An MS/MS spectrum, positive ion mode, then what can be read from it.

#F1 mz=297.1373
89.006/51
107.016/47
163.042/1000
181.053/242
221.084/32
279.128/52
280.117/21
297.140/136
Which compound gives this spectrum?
Formula C12H24O6S ([M+H]+), rings plus double bonds: 1. No structure assigned. Retention time: 172 s.
Annotated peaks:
  89.006 C3H5OS+
  107.016 C3H7O2S+
  163.042 C6H11O3S+
  181.053 C6H13O4S+
  297.140 precursor

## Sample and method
Source given for the study: environmental samples
MS platform: Q Exactive
Preparation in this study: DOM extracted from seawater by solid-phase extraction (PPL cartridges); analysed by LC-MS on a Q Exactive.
Study design: Non-targeted metabolomics of dissolved organic matter extracted from coral reef seawater in Curacao. The runs are environmental samples with blanks and a pooled QC, and no experimental groups are defined.
Setting: coral reef
Material: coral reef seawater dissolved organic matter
Extract: solid-phase extraction (PPL)
Method: Q Exactive LC-MS
Project: DOM - Curacao Coral Reef
